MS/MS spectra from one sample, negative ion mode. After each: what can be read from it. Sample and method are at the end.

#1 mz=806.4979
78.958 163 O3P-
152.995 444 C3H6O5P-
255.233 999 C16H31O2-
279.233 463 C18H31O2-
299.259 249 C18H35O3-
327.232 494 C22H31O2-
391.225 614 C19H36O6P-
409.237 302 C19H38O7P-
719.466 589 C41H68O8P- loss of C3H5NO2
738.511 177
Interpretation: Lipid: PS 16:0_22:6 (C44H74NO10P, [M-H]-). Chain lengths come from the fragments; sn-positions and double-bond positions are open. RT = 512 s Energy setting: 25.

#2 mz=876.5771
168.042 42 C4H11NO4P-
224.069 34
229.196 56 C17H25-
281.249 653 C18H33O2-
283.243 350 C21H31-
327.233 999 C22H31O2-
488.317 28
506.325 161 C25H49NO7P-
816.555 875 C47H79NO8P- loss of C2H4O2
Interpretation: Fragments are those of a phosphatidylcholine. Mass fits PC 18:1_22:6, C48H82NO8P, as [M+HCOO]-. RT = 516 s Energy setting: 25.

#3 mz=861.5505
78.958 25 O3P-
152.995 52 C3H6O5P-
223.000 34 C6H8O7P-
241.012 123 C6H10O8P-
281.248 307 C18H33O2-
297.037 31
301.214 38
417.242 101 C21H38O6P-
579.296 91
861.550 999 precursor
Interpretation: Fragments are those of a phosphatidylinositol. Mass fits PI 18:1_18:1, C45H83O13P, as [M-H]-. RT = 520 s Energy setting: 25.

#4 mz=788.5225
140.011 78 C2H7NO4P-
196.037 59 C5H11NO5P-
229.195 69 C17H25-
279.234 120 C18H31O2-
281.249 999 C18H33O2-
283.243 435 C21H31-
327.233 989 C22H31O2-
329.249 143 C22H33O2-
478.294 188 C23H45NO7P-
788.526 479 precursor
Interpretation: PE 18:1_22:6, C45H76NO8P, [M-H]-; phosphatidylethanolamine by its class-specific fragments. RT = 521 s Energy setting: 25.

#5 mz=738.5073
140.011 44 C2H7NO4P-
196.038 38
277.217 999 C18H29O2-
279.233 614 C18H31O2-
281.248 370 C18H33O2-
301.222 84
303.233 72 C20H31O2-
478.293 90 C23H45NO7P-
679.333 32
738.508 329 precursor
Interpretation: Fragments are those of a phosphatidylethanolamine. Mass fits PE 36:4, C41H74NO8P, as [M-H]-. RT = 518 s Energy setting: 25.

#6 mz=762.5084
140.011 78 C2H7NO4P-
229.196 68 C17H25-
255.233 779 C16H31O2-
279.233 142 C18H31O2-
283.243 385 C21H31-
301.218 79
303.233 333 C20H31O2-
327.233 999 C22H31O2-
452.279 178 C21H43NO7P-
762.509 666 precursor
Interpretation: phosphatidylethanolamine; PE 16:0_22:6; C43H74NO8P; [M-H]-. RT = 510 s Energy setting: 25.

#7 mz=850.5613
168.043 44 C4H11NO4P-
224.068 41 C7H15NO5P-
229.196 51 C17H25-
255.233 654 C16H31O2-
283.243 350 C21H31-
327.233 999 C22H31O2-
462.298 27
480.310 178 C23H47NO7P-
790.539 920 C45H77NO8P- loss of C2H4O2
Interpretation: Head-group and chain ions give phosphatidylcholine: PC 16:0_22:6, C46H80NO8P, [M+HCOO]-. RT = 522 s Energy setting: 25.

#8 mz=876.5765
168.042 41 C4H11NO4P-
177.163 34
281.249 609 C18H33O2-
283.243 364 C21H31-
301.204 89
301.246 57
327.233 999 C22H31O2-
506.326 145
816.381 36
816.557 906
Interpretation: phosphatidylcholine; PC 18:1_22:6; C48H82NO8P; [M+HCOO]-. Chain lengths come from the fragments; sn-positions and double-bond positions are open. RT = 523 s Energy setting: 25.

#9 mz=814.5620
229.197 43
241.217 76 C15H29O2-
267.233 324 C17H31O2-
269.249 39
277.217 142 C18H29O2-
279.233 999 C18H31O2-
301.218 50
305.248 295 C20H33O2-
492.304 45
754.540 863 C42H77NO8P- loss of C2H4O2
Interpretation: Level 3: PC 17:1_18:2 | C43H80NO8P | [M+HCOO]-. Chain lengths come from the fragments; sn-positions and double-bond positions are open. RT = 515 s Energy setting: 25.

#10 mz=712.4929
140.011 30
253.217 41 C16H29O2-
255.233 335 C16H31O2-
277.217 999 C18H29O2-
279.233 130 C18H31O2-
452.279 56 C21H43NO7P-
712.493 286 precursor
Interpretation: [M-H]- of PE 16:0_18:3, C39H72NO8P (rule-based lipid annotation). Chain lengths come from the fragments; sn-positions and double-bond positions are open. RT = 502 s Energy setting: 25.

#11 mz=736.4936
140.011 57 C2H7NO4P-
253.217 121 C16H29O2-
255.233 666 C16H31O2-
257.228 222 C19H29-
301.217 999 C20H29O2-
303.233 343 C20H31O2-
304.235 46
329.248 58 C22H33O2-
452.280 120
736.496 503 precursor
Interpretation: Level 3: PE 16:0_20:5 | C41H72NO8P | [M-H]-. Chain lengths come from the fragments; sn-positions and double-bond positions are open. RT = 505 s Energy setting: 25.

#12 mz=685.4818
110.984 25
167.011 22
255.233 340 C16H31O2-
279.233 999 C18H31O2-
423.252 56 C20H40O7P-
685.482 194 precursor
Interpretation: C38H70O8P-; most likely C38H71O8P as [M-H]-. No structure assigned. Confidence 0.99. RT = 523 s Energy setting: 25.
Ranked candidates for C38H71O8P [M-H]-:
  CCCCCC=CCC=CCCCCCCCC(=O)OCC(COP(=O)(O)OC)OC(=O)CCCCCCCCCCCCCCC (in silico) (13%)
  CCCCCCC=CCCCCCCCC(=O)OCC(COP(=O)(O)OC)OC(=O)CCCCCCCC=CCCCCCCCC (11%)
  CCCCCCCC=CCCCCCCCC(=O)OCC(COP(=O)(O)OC)OC(=O)CCCCCCCC=CCCCCCCC (4%)
  none of these (72%)

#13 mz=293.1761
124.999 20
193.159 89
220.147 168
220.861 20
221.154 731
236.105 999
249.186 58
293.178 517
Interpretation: No annotation. RT = 505 s Energy setting: 25.

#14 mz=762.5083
140.011 77 C2H7NO4P-
196.038 57 C5H11NO5P-
229.196 61 C17H25-
255.233 787 C16H31O2-
283.243 420 C21H31-
327.233 999 C22H31O2-
434.268 32
452.278 189 C21H43NO7P-
762.508 485 precursor
Interpretation: [M-H]- of PE 16:0_22:6, C43H74NO8P (rule-based lipid annotation). Double-bond positions are not determined. RT = 516 s Energy setting: 25.

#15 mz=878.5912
168.043 37
224.069 43 C7H15NO5P-
279.233 100 C18H31O2-
281.249 551 C18H33O2-
285.258 57 C21H33-
327.232 53 C22H31O2-
329.249 999 C22H33O2-
331.265 122
506.328 86
818.570 823 C47H81NO8P- loss of C2H4O2
Interpretation: Lipid: PC 18:1_22:5 (C48H84NO8P, [M+HCOO]-). RT = 524 s Energy setting: 25.

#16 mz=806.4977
78.958 159 O3P-
152.995 424 C3H6O5P-
255.233 999 C16H31O2-
279.233 688 C18H31O2-
301.220 173
327.234 187 C22H31O2-
391.226 730 C19H36O6P-
409.237 325 C26H33O4-
719.466 692 C41H68O8P- loss of C3H5NO2
738.511 278
Interpretation: Level 3: PS 16:0_22:6 | C44H74NO10P | [M-H]-. Chain lengths come from the fragments; sn-positions and double-bond positions are open. RT = 504 s Energy setting: 25.

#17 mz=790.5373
168.042 72 C4H11NO4P-
224.069 58 C7H15NO5P-
229.196 67 C17H25-
253.217 29
255.233 898 C16H31O2-
283.243 430 C21H31-
327.233 999 C22H31O2-
462.298 30
480.310 180 C23H47NO7P-
790.541 515 precursor
Interpretation: Ion formula C45H77NO8P-; adduct and structure open. Likely class: Glycerophospholipids. Confidence 1.00. RT = 506 s Energy setting: 25.

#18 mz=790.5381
168.042 74 C4H11NO4P-
203.916 48
255.233 707 C16H31O2-
281.249 62
283.242 375 C21H31-
327.233 999 C22H31O2-
328.237 59
480.311 139 C30H42NO4-
790.538 544 precursor
Interpretation: C45H77NO8P-; most likely C45H78NO8P as [M-H]-. No structure assigned. Confidence 0.97. RT = 520 s Energy setting: 25.
Ranked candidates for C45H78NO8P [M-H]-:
  PE-NMe2(16:0/22:6(4Z,7Z,10Z,13Z,16Z,19Z)), CCC=CCC=CCC=CCC=CCC=CCC=CCCC(=O)OC(COC(=O)CCCCCCCCCCCCCCC)COP(=O)(O)OCCN(C)C (19%)
  PE-NMe2(22:6(4Z,7Z,10Z,13Z,16Z,19Z)/16:0), CCC=CCC=CCC=CCC=CCC=CCC=CCCC(=O)OCC(COP(=O)(O)OCCN(C)C)OC(=O)CCCCCCCCCCCCCCC (19%)
  none of these (62%)

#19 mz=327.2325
75.007 75
90.881 70
97.931 65
229.195 130 C17H25- loss of C5H6O2
283.243 401 C21H31- loss of CO2
301.236 183
327.233 999 precursor
Interpretation: Ion formula C22H31O2-; adduct and structure open. Likely class: Fatty Acyls. Possibly formed in the source. Confidence 0.99. RT = 523 s Energy setting: 25.

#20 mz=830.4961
255.233 685 C16H31O2-
256.236 98
283.243 383 C21H31-
303.233 139 C20H31O2-
304.236 226
305.239 212
327.233 999 C22H31O2-
452.278 195
762.508 954 C43H73NO8P- loss of CHNaO2
770.553 343
Interpretation: [M-H+HCOONa]- of PE 38:6, C43H74NO8P. Another ion of the same compound would help confirm this. Confidence 0.90. RT = 524 s Energy setting: 25.

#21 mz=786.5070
140.011 76 C2H7NO4P-
279.233 563 C18H31O2-
281.250 999
283.243 265 C21H31-
303.233 120 C20H31O2-
325.217 271 C22H29O2-
327.233 634 C22H31O2-
476.281 95 C30H38NO4-
478.295 548
786.508 467 precursor
Interpretation: Head-group and chain ions give phosphatidylethanolamine: PE 18:2_22:6, C45H74NO8P, [M-H]-. RT = 506 s Energy setting: 25.

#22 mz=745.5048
152.995 78 C3H6O5P-
255.233 353 C16H31O2-
279.233 999 C18H31O2-
281.227 42 C21H29-
282.231 39
327.232 31
391.226 37
483.272 48 C22H44O9P-
699.479 149
745.502 804 precursor
Interpretation: Level 3: PG 16:0_18:2 | C40H75O10P | [M-H]-. RT = 506 s Energy setting: 25.

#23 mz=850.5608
168.042 42 C4H11NO4P-
224.069 31
229.196 49 C17H25-
255.233 625 C16H31O2-
283.243 319 C21H31-
327.233 999 C22H31O2-
462.298 20
480.310 166
790.540 857 C45H77NO8P- loss of C2H4O2
Interpretation: PC 16:0_22:6, C46H80NO8P, [M+HCOO]-; phosphatidylcholine by its class-specific fragments. Chain lengths come from the fragments; sn-positions and double-bond positions are open. RT = 515 s Energy setting: 25.

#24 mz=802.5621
168.042 33
224.069 28
253.217 376 C16H29O2-
255.233 378 C16H31O2-
279.233 731 C18H31O2-
281.249 940 C18H33O2-
327.233 41 C22H31O2-
478.293 51 C23H45NO7P-
480.309 38
742.540 999 C41H77NO8P- loss of C2H4O2
Interpretation: Level 3: PC 34:2 | C42H80NO8P | [M+HCOO]-. RT = 525 s Energy setting: 25.

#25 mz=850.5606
168.042 46
224.069 28
229.196 56 C17H25-
255.233 637 C16H31O2-
283.243 375 C21H31-
327.233 999 C22H31O2-
462.298 30
480.310 174 C23H47NO7P-
790.540 907 C45H77NO8P- loss of C2H4O2
Interpretation: Fragments are those of a phosphatidylcholine. Mass fits PC 16:0_22:6, C46H80NO8P, as [M+HCOO]-. RT = 501 s Energy setting: 25.

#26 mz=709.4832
110.984 43 CH4O4P-
167.011 29
255.233 430 C16H31O2-
259.243 68 C19H31-
303.233 999 C20H31O2-
405.241 20
423.252 105 C20H40O7P-
709.483 183 precursor
Interpretation: C40H70O8P-; most likely C40H71O8P as [M-H]-. No structure assigned. Confidence 1.00. RT = 503 s Energy setting: 25.
Ranked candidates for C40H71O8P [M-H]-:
  CCCCCC=CCC=CCC=CCC=CCCCC(=O)OC(COC(=O)CCCCCCCCCCCCCCC)COP(=O)(O)OC (in silico) (16%)
  CCC=CCC=CCC=CCCCCCCCC(=O)OC(COC(=O)CCCCCCCC=CCCCCCCCC)COP(=O)(O)OC (11%)
  CCCCCC=CCC=CCC=CCC=CCCCC(=O)OC(COC(=O)CCCCCCCCCCCCCCC)COP(=O)(O)CO (4%)
  CCCCC=CCCCCCCCC(=O)OCC(COP(=O)(O)OC)OC(=O)CCCCCCCCC=CCC=CCC=CCCCCC (4%)
  CCC=CCC=CCC=CCC=CCCCCCCC(=O)OC(COC(=O)CCCCCCCCCCCCCC)COP(=O)(O)OCC (4%)
  none of these (61%)

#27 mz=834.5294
78.958 157
152.995 427 C3H6O5P-
283.265 999 C18H35O2-
327.233 247 C22H31O2-
419.257 688 C21H40O6P-
437.267 313 C21H42O7P-
463.225 90 C25H36O6P-
747.497 693 C43H72O8P- loss of C3H5NO2
774.546 61
834.530 184 precursor
Interpretation: phosphatidylserine; PS 18:0_22:6; C46H78NO10P; [M-H]-. Chain lengths come from the fragments; sn-positions and double-bond positions are open. RT = 526 s Energy setting: 25.

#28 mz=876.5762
168.042 51 C4H11NO4P-
224.069 36
229.196 49 C17H25-
281.249 710 C18H33O2-
283.243 357 C21H31-
327.233 999 C22H31O2-
488.315 30
506.325 176 C25H49NO7P-
816.556 883 C47H79NO8P- loss of C2H4O2
Interpretation: Lipid: PC 18:1_22:6 (C48H82NO8P, [M+HCOO]-). RT = 503 s Energy setting: 25.

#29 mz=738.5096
196.037 54 C5H11NO5P-
255.233 180 C16H31O2-
277.217 999 C18H29O2-
279.233 822 C18H31O2-
281.248 400 C18H33O2-
301.217 119 C20H29O2-
303.233 440 C20H31O2-
476.277 55 C23H43NO7P-
478.292 66
738.510 482 precursor
Interpretation: [M-H]- of PE 36:4, C41H74NO8P (rule-based lipid annotation). RT = 525 s Energy setting: 25.

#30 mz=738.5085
140.011 26
277.217 114 C18H29O2-
279.233 999 C18H31O2-
281.248 68 C18H33O2-
303.234 32
476.277 40 C23H43NO7P-
738.508 220 precursor
Interpretation: PE 18:2_18:2, C41H74NO8P, [M-H]-; phosphatidylethanolamine by its class-specific fragments. RT = 511 s Energy setting: 25.

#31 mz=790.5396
168.043 65 C4H11NO4P-
224.069 47 C7H15NO5P-
229.196 64 C17H25-
255.233 797 C16H31O2-
283.243 386 C21H31-
327.233 999 C22H31O2-
462.300 32
480.310 187 C23H47NO7P-
790.539 502 precursor
Interpretation: Ion formula C45H77NO8P-; adduct and structure open. Confidence 1.00. RT = 512 s Energy setting: 25.

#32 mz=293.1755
193.159 92 C13H21O-
220.147 172 C14H20O2-•
221.129 26
221.154 740 C14H21O2- loss of C3H4O2
236.077 31
236.105 999 C13H16O4-•
249.186 61 C16H25O2- loss of CO2
293.177 412 precursor
Interpretation: C17H25O4-; most likely C17H26O4 as [M-H]-. No structure assigned. Confidence 0.98. RT = 512 s Energy setting: 25.
Ranked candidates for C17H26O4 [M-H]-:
  CC(C)(C)C1=CC(O)(CCC(=O)O)C=C(C(C)(C)C)C1=O (36%)
  CCOC(=O)C1=CC(O)(C(C)(C)C)C(=O)C(C(C)(C)C)=C1 (4%)
  (3,5-ditert-butyl-4-hydroxyphenyl) 3-hydroxypropanoate, CC(C)(C)c1cc(OC(=O)CCO)cc(C(C)(C)C)c1O (4%)
  none of these (56%)

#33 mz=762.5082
253.217 170 C16H29O2-
255.233 326 C16H31O2-
279.233 460 C18H31O2-
281.249 481 C18H33O2-
283.243 159 C21H31-
301.217 768 C20H29O2-
303.233 999 C20H31O2-
327.233 413 C22H31O2-
329.249 300 C22H33O2-
762.509 895 precursor
Interpretation: phosphatidylethanolamine; PE 38:6; C43H74NO8P; [M-H]-. Sum composition; the individual chains are not resolved. RT = 503 s Energy setting: 25.

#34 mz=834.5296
152.995 296 C3H6O5P-
255.233 494 C16H31O2-
283.270 404
301.223 123
327.233 685 C22H31O2-
419.256 372 C21H40O6P-
437.268 168 C28H37O4-
747.494 384 C43H72O8P- loss of C3H5NO2
762.503 103
834.527 999 precursor
Interpretation: Ion formula C46H77NO10P-; adduct and structure open. Confidence 0.98. RT = 506 s Energy setting: 25.

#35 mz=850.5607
168.042 57
224.070 46 C7H15NO5P-
229.196 49 C17H25-
255.233 660 C16H31O2-
283.243 359 C21H31-
301.221 24
327.233 999 C22H31O2-
462.299 30
480.310 190 C23H47NO7P-
790.540 958 C45H77NO8P- loss of C2H4O2
Interpretation: Fragments are those of a phosphatidylcholine. Mass fits PC 16:0_22:6, C46H80NO8P, as [M+HCOO]-. Chain lengths come from the fragments; sn-positions and double-bond positions are open. RT = 508 s Energy setting: 25.

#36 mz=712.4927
140.011 26
255.233 325 C16H31O2-
277.217 999 C18H29O2-
452.279 63
712.493 223 precursor
Interpretation: PE 16:0_18:3, C39H72NO8P, [M-H]-; phosphatidylethanolamine by its class-specific fragments. Chain lengths come from the fragments; sn-positions and double-bond positions are open. RT = 515 s Energy setting: 25.

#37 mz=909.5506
101.060 36
152.995 48 C3H6O5P-
223.000 44 C6H8O7P-
241.012 186 C6H10O8P-
283.268 163
327.232 126 C22H31O2-
419.257 112 C21H40O6P-
581.310 96 C27H50O11P-
599.321 33
909.550 999 precursor
Interpretation: C49H83O13P, seen as [M-H]-: PI 40:6. RT = 511 s Energy setting: 25.

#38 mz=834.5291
78.958 145
83.055 26
152.995 428 C3H6O5P-
283.265 999 C18H35O2-
327.233 157 C22H31O2-
419.257 655 C21H40O6P-
437.268 288 C21H42O7P-
463.225 93 C25H36O6P-
747.498 662 C43H72O8P- loss of C3H5NO2
834.529 156 precursor
Interpretation: Lipid: PS 18:0_22:6 (C46H78NO10P, [M-H]-). Chain lengths come from the fragments; sn-positions and double-bond positions are open. RT = 519 s Energy setting: 25.

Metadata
Species: Mus musculus
Acquired on: Thermo Q Exactive Plus Orbitrap
Preparation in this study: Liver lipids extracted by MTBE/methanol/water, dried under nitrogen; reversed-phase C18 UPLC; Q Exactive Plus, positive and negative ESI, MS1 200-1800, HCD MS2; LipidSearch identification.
Treatment: 24 h fasting, no NAC
Genotype: wild type
Method: negative mode, reversed phase C18
Material: liver
Sample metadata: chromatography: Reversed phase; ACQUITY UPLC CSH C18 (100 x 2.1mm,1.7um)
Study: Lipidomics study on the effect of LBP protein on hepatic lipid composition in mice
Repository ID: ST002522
